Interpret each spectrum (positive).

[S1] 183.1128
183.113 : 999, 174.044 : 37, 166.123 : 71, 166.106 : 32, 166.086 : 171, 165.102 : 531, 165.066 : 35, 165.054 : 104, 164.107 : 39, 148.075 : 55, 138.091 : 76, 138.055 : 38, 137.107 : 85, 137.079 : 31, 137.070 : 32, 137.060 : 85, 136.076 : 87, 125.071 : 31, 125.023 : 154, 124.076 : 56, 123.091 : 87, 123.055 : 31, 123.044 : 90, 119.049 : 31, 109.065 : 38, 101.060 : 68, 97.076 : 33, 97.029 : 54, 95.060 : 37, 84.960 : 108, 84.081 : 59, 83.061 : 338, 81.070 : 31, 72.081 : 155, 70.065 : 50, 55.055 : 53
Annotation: Ion C9H15N2O2+, likely [M+H]+ of C9H14N2O2; structure open. Eluted at 0.5 min.
Fragment ions: 183.113 C9H15N2O2+ precursor; 166.086 C9H12NO2+ (loss of NH3); 165.102 C9H13N2O+ (loss of H2O); 148.075 C9H10NO+ (loss of H2O + NH3); 138.091 C8H12NO+ (loss of CH3NO); 138.055 C7H8NO2+ (loss of C2H7N); 137.107 C8H13N2+ (loss of CH2O2); 137.070 C7H9N2O+ (loss of C2H6O); 137.060 C8H9O2+ (loss of CH6N2); 136.076 C8H10NO+ (loss of CH5NO); 125.071 C6H9N2O+ (loss of C3H6O); 124.076 C7H10NO+ (loss of C2H5NO); 123.091 C7H11N2+ (loss of C2H4O2); 123.055 C6H7N2O+ (loss of C3H8O); 123.044 C7H7O2+ (loss of C2H8N2); 119.049 C8H7O+ (loss of CH8N2O); 109.065 C7H9O+ (loss of C2H6N2O); 101.060 C5H9O2+ (loss of C4H6N2); 97.076 C5H9N2+ (loss of C4H6O2); 97.029 C5H5O2+ (loss of C4H10N2); 95.060 C5H7N2+ (loss of C4H8O2); 84.081 C5H10N+ (loss of C4H5NO2); 83.061 C4H7N2+; 81.070 C6H9+; 72.081 C4H10N+; 70.065 C4H8N+; 55.055 C4H7+

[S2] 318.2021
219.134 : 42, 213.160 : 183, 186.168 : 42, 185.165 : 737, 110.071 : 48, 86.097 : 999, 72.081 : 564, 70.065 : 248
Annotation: Ion C14H28N3O5+, likely [M+H]+ of C14H27N3O5; structure open. Class: Polypeptides. Eluted at 0.5 min.
Fragment ions: 219.134 C9H19N2O4+ (loss of C5H9NO); 213.160 C11H21N2O2+; 185.165 C10H21N2O+; 110.071 C5H8N3+; 86.097 C5H12N+; 72.081 C4H10N+; 70.065 C4H8N+
Chance of each structure for C14H27N3O5 [M+H]+: Val-Ile-Ser, CCC(C)C(NC(=O)C(N)C(C)C)C(=O)NC(CO)C(=O)O (13%); Val-Leu-Ser, CC(C)CC(NC(=O)C(N)C(C)C)C(=O)NC(CO)C(=O)O (6%); Ile-Val-Ser, CCC(C)C(N)C(=O)NC(C(=O)NC(CO)C(=O)O)C(C)C (6%); Leu-Val-Ser, CC(C)CC(N)C(=O)NC(C(=O)NC(CO)C(=O)O)C(C)C (3%); none of these (72%)

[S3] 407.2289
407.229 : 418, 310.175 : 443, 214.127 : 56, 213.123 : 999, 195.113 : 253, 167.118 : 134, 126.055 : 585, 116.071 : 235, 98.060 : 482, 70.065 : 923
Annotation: Ion C20H31N4O5+, likely [M+H]+ of C20H30N4O5; structure open. Eluted at 0.5 min.
Fragment ions: 407.229 C20H31N4O5+ precursor; 310.175 C15H24N3O4+ (loss of C5H7NO); 213.123 C10H17N2O3+; 195.113 C10H15N2O2+; 167.118 C9H15N2O+; 126.055 C6H8NO2+; 116.071 C5H10NO2+; 98.060 C5H8NO+; 70.065 C4H8N+
Chance of each structure for C20H30N4O5 [M+H]+: O=C(O)C1CCCN1C(=O)C1CCCN1C(=O)C1CCCN1C(=O)C1CCCN1 (in silico) (22%); O=C(OC(=O)C1CCCN1C(=O)C1CCCN1)C1CCCN1C(=O)C1CCCN1 (4%); none of these (74%)

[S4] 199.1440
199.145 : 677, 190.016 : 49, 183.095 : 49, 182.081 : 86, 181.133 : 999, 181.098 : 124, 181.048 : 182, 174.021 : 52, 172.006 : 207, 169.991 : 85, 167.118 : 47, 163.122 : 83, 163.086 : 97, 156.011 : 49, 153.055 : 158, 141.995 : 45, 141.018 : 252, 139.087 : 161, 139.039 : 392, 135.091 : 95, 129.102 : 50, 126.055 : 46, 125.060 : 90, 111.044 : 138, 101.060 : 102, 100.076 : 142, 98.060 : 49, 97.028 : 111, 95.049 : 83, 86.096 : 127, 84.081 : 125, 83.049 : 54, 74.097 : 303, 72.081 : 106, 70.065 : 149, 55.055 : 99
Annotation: Ion formula C10H19N2O2+; adduct and structure open. Eluted at 0.5 min.
Fragment ions: 199.145 C10H19N2O2+ precursor; 181.133 C10H17N2O+ (loss of H2O); 167.118 C9H15N2O+ (loss of CH4O); 163.122 C10H15N2+ (loss of 2 H2O); 139.087 C7H11N2O+ (loss of C3H8O); 135.091 C8H11N2+ (loss of C2H8O2); 129.102 C6H13N2O+ (loss of C4H6O); 126.055 C6H8NO2+ (loss of C4H11N); 125.060 C7H9O2+ (loss of C3H10N2); 111.044 C6H7O2+ (loss of C4H12N2); 101.060 C5H9O2+ (loss of C5H10N2); 100.076 C5H10NO+ (loss of C5H9NO); 98.060 C5H8NO+; 97.028 C5H5O2+; 95.049 C6H7O+; 86.096 C5H12N+; 84.081 C5H10N+; 83.049 C5H7O+; 74.097 C4H12N+; 72.081 C4H10N+; 70.065 C4H8N+; 55.055 C4H7+

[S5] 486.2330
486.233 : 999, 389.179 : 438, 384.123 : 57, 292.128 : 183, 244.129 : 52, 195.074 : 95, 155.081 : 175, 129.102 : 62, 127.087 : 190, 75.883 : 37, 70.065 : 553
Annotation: Ion C22H33N5NaO6+, likely [M+Na]+ of C22H33N5O6; structure open. Eluted at 0.6 min.
Fragment ions: 486.233 C22H33N5NaO6+ precursor; 389.179 C17H26N4NaO5+ (loss of C5H7NO); 244.129 C10H18N3O4+; 195.074 C7H12N2NaO3+; 155.081 C7H11N2O2+; 129.102 C6H13N2O+; 127.087 C6H11N2O+; 70.065 C4H8N+
Chance of each structure for C22H33N5O6 [M+Na]+: NCC(=O)N1CCCC1C(=O)N1CCCC1C(=O)N1CCCC1C(=O)N1CCCC1C(=O)O (43%); none of these (57%)

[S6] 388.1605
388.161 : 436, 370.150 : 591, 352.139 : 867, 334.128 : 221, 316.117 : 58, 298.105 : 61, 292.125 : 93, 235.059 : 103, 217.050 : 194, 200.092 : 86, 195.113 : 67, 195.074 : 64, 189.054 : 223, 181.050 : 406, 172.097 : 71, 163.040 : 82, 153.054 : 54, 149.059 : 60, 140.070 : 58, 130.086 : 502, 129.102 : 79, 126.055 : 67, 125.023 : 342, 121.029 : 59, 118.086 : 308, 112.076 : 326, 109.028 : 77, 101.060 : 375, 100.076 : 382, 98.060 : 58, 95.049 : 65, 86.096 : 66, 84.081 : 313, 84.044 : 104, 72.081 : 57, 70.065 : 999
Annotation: Tentative composition C17H26NO9+. Eluted at 0.6 min.
Fragment ions: 388.161 C17H26NO9+ precursor; 370.150 C17H24NO8+ (loss of H2O); 352.139 C17H22NO7+ (loss of 2 H2O); 334.128 C17H20NO6+ (loss of 3 H2O); 316.117 C17H18NO5+ (loss of H8O4); 200.092 C9H14NO4+; 189.054 C11H9O3+; 181.050 C9H9O4+; 172.097 C8H14NO3+; 163.040 C9H7O3+; 153.054 C8H9O3+; 149.059 C9H9O2+; 140.070 C7H10NO2+; 130.086 C6H12NO2+; 126.055 C6H8NO2+; 125.023 C6H5O3+; 121.029 C7H5O2+; 118.086 C5H12NO2+; 112.076 C6H10NO+; 109.028 C6H5O2+; 101.060 C5H9O2+; 100.076 C5H10NO+; 98.060 C5H8NO+; 95.049 C6H7O+; 86.096 C5H12N+; 84.081 C5H10N+; 84.044 C4H6NO+; 72.081 C4H10N+; 70.065 C4H8N+

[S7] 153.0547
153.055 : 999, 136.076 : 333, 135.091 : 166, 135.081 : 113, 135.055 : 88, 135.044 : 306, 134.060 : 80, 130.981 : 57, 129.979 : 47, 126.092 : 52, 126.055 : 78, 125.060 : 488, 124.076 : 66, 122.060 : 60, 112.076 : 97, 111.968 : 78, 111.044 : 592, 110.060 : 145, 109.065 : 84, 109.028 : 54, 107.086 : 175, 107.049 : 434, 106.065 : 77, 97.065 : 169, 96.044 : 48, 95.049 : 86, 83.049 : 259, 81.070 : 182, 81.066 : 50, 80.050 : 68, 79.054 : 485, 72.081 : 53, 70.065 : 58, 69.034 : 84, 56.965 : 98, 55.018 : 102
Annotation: Ion formula C8H9O3+; adduct and structure open. Eluted at 0.6 min.
Fragment ions: 153.055 C8H9O3+ precursor; 135.044 C8H7O2+ (loss of H2O); 125.060 C7H9O2+ (loss of CO); 111.044 C6H7O2+ (loss of C2H2O); 109.065 C7H9O+ (loss of CO2); 109.028 C6H5O2+ (loss of C2H4O); 107.049 C7H7O+ (loss of CH2O2); 97.065 C6H9O+ (loss of C2O2); 95.049 C6H7O+ (loss of C2H2O2); 83.049 C5H7O+ (loss of C3H2O2); 81.070 C6H9+ (loss of C2O3); 79.054 C6H7+ (loss of C2H2O3); 69.034 C4H5O+ (loss of C4H4O2); 55.018 C3H3O+ (loss of C5H6O2)

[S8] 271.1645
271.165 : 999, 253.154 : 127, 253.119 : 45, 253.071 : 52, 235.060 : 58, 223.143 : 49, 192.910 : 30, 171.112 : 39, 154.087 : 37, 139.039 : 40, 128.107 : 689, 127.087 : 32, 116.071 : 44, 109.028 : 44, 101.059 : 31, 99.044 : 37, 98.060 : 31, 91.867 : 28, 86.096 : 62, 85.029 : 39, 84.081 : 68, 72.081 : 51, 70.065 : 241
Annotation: Tentative composition C13H23N2O4+. Eluted at 0.6 min.
Fragment ions: 271.165 C13H23N2O4+ precursor; 253.154 C13H21N2O3+ (loss of H2O); 223.143 C12H19N2O2+ (loss of CH4O2); 171.112 C8H15N2O2+; 154.087 C8H12NO2+; 139.039 C7H7O3+; 128.107 C7H14NO+; 127.087 C6H11N2O+; 116.071 C5H10NO2+; 109.028 C6H5O2+; 101.059 C5H9O2+; 99.044 C5H7O2+; 98.060 C5H8NO+; 86.096 C5H12N+; 85.029 C4H5O2+; 84.081 C5H10N+; 72.081 C4H10N+; 70.065 C4H8N+

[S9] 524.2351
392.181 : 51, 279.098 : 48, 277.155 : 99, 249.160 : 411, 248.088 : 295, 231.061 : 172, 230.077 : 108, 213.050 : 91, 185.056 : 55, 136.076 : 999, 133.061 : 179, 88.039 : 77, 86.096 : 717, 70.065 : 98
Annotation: Ion C23H34N5O9+, likely [M+H]+ of C23H33N5O9; structure open. Eluted at 0.6 min.
Fragment ions: 392.181 C19H26N3O6+; 279.098 C13H15N2O5+; 277.155 C15H21N2O3+; 249.160 C14H21N2O2+; 248.088 C8H14N3O6+; 231.061 C8H11N2O6+; 230.077 C8H12N3O5+; 213.050 C8H9N2O5+; 185.056 C7H9N2O4+; 136.076 C8H10NO+; 133.061 C4H9N2O3+; 88.039 C3H6NO2+; 86.096 C5H12N+; 70.065 C4H8N+

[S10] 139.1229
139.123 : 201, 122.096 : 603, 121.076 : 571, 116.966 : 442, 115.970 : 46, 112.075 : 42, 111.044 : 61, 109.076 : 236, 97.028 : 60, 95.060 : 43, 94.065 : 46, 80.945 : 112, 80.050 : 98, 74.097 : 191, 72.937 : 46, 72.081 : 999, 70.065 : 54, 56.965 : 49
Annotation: Ion formula C8H15N2+; adduct and structure open. Eluted at 0.6 min.
Fragment ions: 139.123 C8H15N2+ precursor; 122.096 C8H12N+ (loss of NH3); 109.076 C6H9N2+ (loss of C2H6); 95.060 C5H7N2+ (loss of C3H8); 94.065 C6H8N+ (loss of C2H7N); 80.050 C5H6N+ (loss of C3H9N); 74.097 C4H12N+ (loss of C4H3N); 72.081 C4H10N+ (loss of C4H5N); 70.065 C4H8N+ (loss of C4H7N)

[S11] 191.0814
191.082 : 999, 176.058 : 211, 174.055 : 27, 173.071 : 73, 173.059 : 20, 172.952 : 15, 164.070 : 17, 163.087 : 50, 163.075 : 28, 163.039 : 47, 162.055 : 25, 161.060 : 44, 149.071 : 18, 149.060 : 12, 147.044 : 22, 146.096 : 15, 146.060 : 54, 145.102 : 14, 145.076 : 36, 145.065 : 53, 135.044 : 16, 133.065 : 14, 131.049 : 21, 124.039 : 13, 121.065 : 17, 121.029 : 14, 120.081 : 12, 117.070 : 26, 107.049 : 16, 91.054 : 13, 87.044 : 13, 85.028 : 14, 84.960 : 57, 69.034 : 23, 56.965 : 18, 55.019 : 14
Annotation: Ion formula C10H11N2O2+; adduct and structure open. Eluted at 0.7 min.
Fragment ions: 191.082 C10H11N2O2+ precursor; 176.058 C9H8N2O2+•; 174.055 C10H8NO2+ (loss of NH3); 173.071 C10H9N2O+ (loss of H2O); 164.070 C9H10NO2+ (loss of HCN); 163.087 C9H11N2O+ (loss of CO); 162.055 C9H8NO2+ (loss of CH3N); 149.071 C8H9N2O+ (loss of C2H2O); 149.060 C9H9O2+ (loss of CH2N2); 147.044 C9H7O2+ (loss of CH4N2); 146.060 C9H8NO+ (loss of CH3NO); 145.076 C9H9N2+ (loss of CH2O2); 135.044 C8H7O2+ (loss of C2H4N2); 133.065 C9H9O+ (loss of CH2N2O); 131.049 C9H7O+ (loss of CH4N2O); 124.039 C6H6NO2+ (loss of C4H5N); 121.065 C8H9O+ (loss of C2H2N2O); 121.029 C7H5O2+ (loss of C3H6N2); 120.081 C8H10N+ (loss of C2HNO2); 117.070 C9H9+ (loss of CH2N2O2); 107.049 C7H7O+ (loss of C3H4N2O); 91.054 C7H7+; 87.044 C4H7O2+; 85.028 C4H5O2+; 69.034 C4H5O+; 55.019 C3H3O+
Chance of each structure for C10H10N2O2 [M+H]+: 5,8-diaminonaphthalene-1,4-diol, Nc1ccc(N)c2c(O)ccc(O)c12 (6%); 2,5-bis(aziridin-1-yl)-1,4-benzoquinone, O=C1C=C(N2CC2)C(=O)C=C1N1CC1 (5%); none of these (89%)

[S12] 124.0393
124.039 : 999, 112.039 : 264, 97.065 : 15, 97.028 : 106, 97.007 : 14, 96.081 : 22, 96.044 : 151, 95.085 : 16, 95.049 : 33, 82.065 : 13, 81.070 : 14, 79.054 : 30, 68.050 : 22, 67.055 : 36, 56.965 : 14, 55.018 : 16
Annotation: Ion formula C6H6NO2+; adduct and structure open. Eluted at 0.7 min.
Fragment ions: 124.039 C6H6NO2+ precursor; 97.028 C5H5O2+ (loss of HCN); 96.044 C5H6NO+ (loss of CO); 68.050 C4H6N+ (loss of C2O2); 55.018 C3H3O+ (loss of C3H3NO)

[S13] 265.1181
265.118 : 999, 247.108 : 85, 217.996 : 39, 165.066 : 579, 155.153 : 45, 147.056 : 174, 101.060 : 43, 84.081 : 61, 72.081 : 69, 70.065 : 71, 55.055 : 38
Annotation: Ion formula C13H17N2O4+; adduct and structure open. Eluted at 0.8 min.
Fragment ions: 265.118 C13H17N2O4+ precursor; 247.108 C13H15N2O3+ (loss of H2O); 165.066 C8H9N2O2+; 147.056 C8H7N2O+; 101.060 C5H9O2+; 84.081 C5H10N+; 72.081 C4H10N+; 70.065 C4H8N+; 55.055 C4H7+

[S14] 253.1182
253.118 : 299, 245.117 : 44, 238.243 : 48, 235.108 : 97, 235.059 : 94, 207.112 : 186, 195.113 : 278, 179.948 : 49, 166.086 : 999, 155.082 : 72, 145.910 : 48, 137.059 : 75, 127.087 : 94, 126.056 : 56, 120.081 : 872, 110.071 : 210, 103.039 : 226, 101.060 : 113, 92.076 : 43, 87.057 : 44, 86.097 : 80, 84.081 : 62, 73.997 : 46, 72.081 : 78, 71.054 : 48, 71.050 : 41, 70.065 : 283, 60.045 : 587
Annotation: Tentative: Ser-phe (C12H16N2O4, [M+H]+), c1cccc(CC(NC(=O)C(N)CO)C(=O)O)c1, or a close isomer. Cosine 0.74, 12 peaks. Eluted at 0.8 min.
Fragment ions: 253.118 C12H17N2O4+ precursor; 235.108 C12H15N2O3+ (loss of H2O); 207.112 C11H15N2O2+ (loss of CH2O2); 195.113 C10H15N2O2+ (loss of C2H2O2); 166.086 C9H12NO2+ (loss of C3H5NO2); 120.081 C8H10N+; 86.097 C5H12N+; 84.081 C5H10N+; 72.081 C4H10N+; 70.065 C4H8N+; 60.045 C2H6NO+

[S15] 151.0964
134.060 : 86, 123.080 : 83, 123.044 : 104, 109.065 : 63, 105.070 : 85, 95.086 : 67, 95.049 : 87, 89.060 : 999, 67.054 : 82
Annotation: Ion C6H15O4+, likely [M+H]+ of C6H14O4; structure open. Eluted at 0.9 min.
Fragment ions: 89.060 C4H9O2+ (loss of C2H6O2); 67.054 C5H7+ (loss of CH8O4)
Chance of each structure for C6H14O4 [M+H]+: Triethylene glycol, OCCOCCOCCO (29%); none of these (71%)

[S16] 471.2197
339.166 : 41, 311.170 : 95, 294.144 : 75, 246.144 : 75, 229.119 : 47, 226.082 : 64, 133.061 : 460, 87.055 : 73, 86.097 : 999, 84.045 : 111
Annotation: Ion C19H31N6O8+, likely [M+H]+ of C19H30N6O8; structure open. Eluted at 0.9 min.
Fragment ions: 339.166 C15H23N4O5+; 294.144 C14H20N3O4+; 246.144 C10H20N3O4+; 226.082 C9H12N3O4+; 133.061 C4H9N2O3+; 87.055 C3H7N2O+; 86.097 C5H12N+; 84.045 C4H6NO+
Chance of each structure for C19H30N6O8 [M+H]+: CC(C)CC(NC(=O)C(CC(N)=O)NC(=O)C1CCC(=O)N1)C(=O)NC(CC(N)=O)C(=O)O (in silico) (20%); none of these (80%)

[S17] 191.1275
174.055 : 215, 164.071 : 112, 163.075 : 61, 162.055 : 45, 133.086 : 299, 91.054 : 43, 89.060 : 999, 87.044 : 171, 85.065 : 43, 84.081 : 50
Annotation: Ion formula C9H19O4+; adduct and structure open. Eluted at 1.0 min.
Fragment ions: 133.086 C6H13O3+ (loss of C3H6O); 91.054 C7H7+; 89.060 C4H9O2+; 87.044 C4H7O2+; 85.065 C5H9O+
Chance of each structure for C9H18O4 [M+H]+: 2-[2-(2-prop-1-en-2-yloxyethoxy)ethoxy]ethanol, C=C(C)OCCOCCOCCO (14%); 2,2-dimethyl-1,3,6,9-tetraoxacycloundecane, CC1(C)OCCOCCOCCO1 (12%); 2-methyl-1,4,7,10-tetraoxacyclododecane, CC1COCCOCCOCCO1 (4%); none of these (70%)

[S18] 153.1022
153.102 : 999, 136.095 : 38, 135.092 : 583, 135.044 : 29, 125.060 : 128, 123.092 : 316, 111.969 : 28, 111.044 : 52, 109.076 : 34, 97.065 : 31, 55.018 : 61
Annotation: Ion formula C8H13N2O+; adduct and structure open. Eluted at 1.1 min.
Fragment ions: 153.102 C8H13N2O+ precursor; 135.092 C8H11N2+ (loss of H2O); 123.092 C7H11N2+ (loss of CH2O); 109.076 C6H9N2+ (loss of C2H4O); 97.065 C6H9O+ (loss of C2H4N2); 55.018 C3H3O+ (loss of C5H10N2)
Chance of each structure for C8H12N2O [M+H]+: 2-(3,6-dimethylpyrazin-2-yl)ethanol, Cc1cnc(C)c(CCO)n1 (12%); Cc1cnc(CCO)c(C)n1 (in silico) (4%); none of these (84%)

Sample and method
Source: Homo sapiens
MS platform: Q Exactive
Preparation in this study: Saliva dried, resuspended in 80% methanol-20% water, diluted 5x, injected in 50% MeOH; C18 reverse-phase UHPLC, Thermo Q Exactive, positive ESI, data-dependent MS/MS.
Time: 16:00 h
Extract: 80% methanol
Material: saliva
Title: SEED - Saliva Dataset
